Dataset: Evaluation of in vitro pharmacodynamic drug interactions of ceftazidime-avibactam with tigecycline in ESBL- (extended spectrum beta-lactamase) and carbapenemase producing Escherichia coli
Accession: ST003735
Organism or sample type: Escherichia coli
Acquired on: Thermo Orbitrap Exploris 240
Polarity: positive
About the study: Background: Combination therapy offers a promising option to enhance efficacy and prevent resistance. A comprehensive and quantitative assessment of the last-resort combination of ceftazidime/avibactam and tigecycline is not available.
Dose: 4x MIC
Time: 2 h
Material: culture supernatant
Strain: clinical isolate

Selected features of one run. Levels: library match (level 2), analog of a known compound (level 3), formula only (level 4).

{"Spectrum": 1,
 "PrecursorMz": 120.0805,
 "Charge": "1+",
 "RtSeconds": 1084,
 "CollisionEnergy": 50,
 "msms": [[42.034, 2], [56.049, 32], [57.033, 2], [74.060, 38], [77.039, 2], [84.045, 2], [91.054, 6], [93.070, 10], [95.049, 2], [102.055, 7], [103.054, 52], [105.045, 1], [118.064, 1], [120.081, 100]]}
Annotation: Ion formula C8H10N+; adduct and structure open. May be an in-source fragment. Confidence 1.00.
Annotated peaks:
  120.081 C8H10N+ precursor
  103.054 C8H7+ loss of NH3
  93.070 C7H9+ loss of HCN
  91.054 C7H7+ loss of CH3N
  77.039 C6H5+ loss of C2H5N
  56.049 C3H6N+ loss of C5H4

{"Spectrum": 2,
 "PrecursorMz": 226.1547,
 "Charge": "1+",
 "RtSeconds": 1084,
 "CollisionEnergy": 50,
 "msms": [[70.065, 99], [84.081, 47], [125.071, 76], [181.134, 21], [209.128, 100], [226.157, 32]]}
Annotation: C11H20N3O2+; most likely C11H19N3O2 as [M+H]+. No structure assigned. Likely class: Carboxylic acids and derivatives. Confidence 0.82.
Annotated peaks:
  226.157 C11H20N3O2+ precursor
  209.128 C11H17N2O2+ loss of NH3
  181.134 C10H17N2O+ loss of CH3NO
  125.071 C6H9N2O+ loss of C5H11NO
  84.081 C5H10N+ loss of C6H10N2O2
  70.065 C4H8N+ loss of C7H12N2O2
Possible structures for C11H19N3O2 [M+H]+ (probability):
  NCCCCC1NC(=O)C2CCCN2C1=O 0.30
  other 0.70

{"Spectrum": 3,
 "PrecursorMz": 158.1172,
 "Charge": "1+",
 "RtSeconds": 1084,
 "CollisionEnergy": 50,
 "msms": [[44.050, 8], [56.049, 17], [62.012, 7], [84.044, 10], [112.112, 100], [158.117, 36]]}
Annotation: C8H16NO2+; most likely C8H15NO2 as [M+H]+. No structure assigned. Confidence 0.86.
Annotated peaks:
  158.117 C8H16NO2+ precursor
  112.112 C7H14N+ loss of CH2O2
  84.044 C4H6NO+ loss of C4H10O
  56.049 C3H6N+ loss of C5H10O2
  44.050 C2H6N+ loss of C6H10O2

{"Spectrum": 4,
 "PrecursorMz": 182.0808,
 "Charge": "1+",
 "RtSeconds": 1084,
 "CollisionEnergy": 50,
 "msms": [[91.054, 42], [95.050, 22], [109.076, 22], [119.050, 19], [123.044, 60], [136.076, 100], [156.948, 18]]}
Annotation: Putatively Tyrosine (C9H11NO3, [M+H]+): NC(Cc1ccc(O)cc1)C(=O)O.
Annotated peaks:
  136.076 C8H10NO+ tyrosine immonium
  123.044 C7H7O2+ loss of C2H5NO
  91.054 C7H7+ benzyl/tropylium

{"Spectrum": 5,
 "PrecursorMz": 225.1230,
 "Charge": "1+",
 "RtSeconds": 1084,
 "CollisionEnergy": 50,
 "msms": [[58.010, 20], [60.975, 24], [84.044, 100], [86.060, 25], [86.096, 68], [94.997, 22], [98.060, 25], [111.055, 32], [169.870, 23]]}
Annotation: Ion formula C11H17N2O3+; adduct and structure open. Confidence 0.99.
Annotated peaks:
  111.055 C5H7N2O+ loss of C6H10O2
  98.060 C5H8NO+ loss of C6H9NO2
  86.096 C5H12N+ loss of C6H5NO3
  86.060 C4H8NO+ loss of C7H9NO2
  84.044 C4H6NO+ loss of C7H11NO2

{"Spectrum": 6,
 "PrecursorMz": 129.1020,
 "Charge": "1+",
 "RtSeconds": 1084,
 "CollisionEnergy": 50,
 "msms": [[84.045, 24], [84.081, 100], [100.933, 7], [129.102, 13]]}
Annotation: Ion formula C6H13N2O+; adduct and structure open. Likely class: Carboxylic acids and derivatives. May be an in-source fragment. Confidence 1.00.
Annotated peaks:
  129.102 C6H13N2O+ precursor
  84.081 C5H10N+ loss of CH3NO
  84.045 C4H6NO+ loss of C2H7N

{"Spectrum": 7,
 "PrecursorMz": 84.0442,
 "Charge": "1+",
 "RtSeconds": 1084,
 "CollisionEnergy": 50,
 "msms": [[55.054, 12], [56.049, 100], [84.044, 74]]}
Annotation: Ion formula C4H6NO+; adduct and structure open. May be an in-source fragment. Confidence 0.99.
Annotated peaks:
  84.044 C4H6NO+ precursor
  56.049 C3H6N+ loss of CO

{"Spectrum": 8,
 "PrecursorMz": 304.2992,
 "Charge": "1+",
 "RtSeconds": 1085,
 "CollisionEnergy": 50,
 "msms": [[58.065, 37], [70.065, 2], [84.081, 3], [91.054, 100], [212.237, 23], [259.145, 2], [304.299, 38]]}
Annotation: Ion formula C21H38N+; adduct and structure open. Likely class: Benzene and substituted derivatives. Confidence 1.00.
Annotated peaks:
  304.299 C21H38N+ precursor
  212.237 C14H30N+ loss of C7H8
  91.054 C7H7+
  58.065 C3H8N+

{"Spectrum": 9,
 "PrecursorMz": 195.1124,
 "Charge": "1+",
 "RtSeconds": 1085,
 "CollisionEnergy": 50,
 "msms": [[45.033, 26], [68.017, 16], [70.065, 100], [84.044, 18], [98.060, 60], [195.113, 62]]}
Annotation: Ion formula C10H15N2O2+; adduct and structure open. Confidence 0.99.
Annotated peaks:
  195.113 C10H15N2O2+ precursor
  98.060 C5H8NO+ loss of C5H7NO
  84.044 C4H6NO+ loss of C6H9NO
  70.065 C4H8N+ loss of C6H7NO2
  45.033 C2H5O+ loss of C8H10N2O

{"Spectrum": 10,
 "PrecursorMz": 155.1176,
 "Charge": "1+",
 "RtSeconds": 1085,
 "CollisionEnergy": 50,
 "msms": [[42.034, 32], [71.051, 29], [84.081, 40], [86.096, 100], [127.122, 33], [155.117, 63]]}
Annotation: Ion formula C8H15N2O+; adduct and structure open. Confidence 0.98.
Annotated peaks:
  155.117 C8H15N2O+ precursor
  86.096 C5H12N+ loss of C3H3NO
  84.081 C5H10N+ loss of C3H5NO
  42.034 C2H4N+ loss of C6H11NO
Possible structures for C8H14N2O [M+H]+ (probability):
  2-(1-propylaziridin-2-yl)-4,5-dihydro-1,3-oxazole, CCCN1CC1C1=NCCO1 0.08
  5-methyl-2-methylidene-5-propan-2-ylimidazolidin-4-one, C=C1NC(=O)C(C)(C(C)C)N1 0.03
  other 0.89

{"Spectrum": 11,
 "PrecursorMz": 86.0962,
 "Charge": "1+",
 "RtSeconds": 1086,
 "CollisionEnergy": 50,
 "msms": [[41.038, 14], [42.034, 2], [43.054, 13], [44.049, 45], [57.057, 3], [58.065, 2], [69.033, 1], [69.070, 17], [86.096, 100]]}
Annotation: Ion formula C5H12N+; adduct and structure open. Confidence 1.00.
Annotated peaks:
  86.096 C5H12N+ precursor
  69.070 C5H9+ loss of NH3
  44.049 C2H6N+ loss of C3H6
  43.054 C3H7+ loss of C2H5N
  42.034 C2H4N+ loss of C3H8
  41.038 C3H5+ loss of C2H7N

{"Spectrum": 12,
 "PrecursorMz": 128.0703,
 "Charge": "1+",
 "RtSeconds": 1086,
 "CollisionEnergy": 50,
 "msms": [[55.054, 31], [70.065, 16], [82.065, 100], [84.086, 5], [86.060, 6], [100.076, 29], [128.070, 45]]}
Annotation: Ion formula C6H10NO2+; adduct and structure open. Confidence 1.00.
Annotated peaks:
  128.070 C6H10NO2+ precursor
  100.076 C5H10NO+ loss of CO
  86.060 C4H8NO+ loss of C2H2O
  82.065 C5H8N+ loss of CH2O2
  70.065 C4H8N+ loss of C2H2O2
  55.054 C4H7+ loss of C2H3NO2
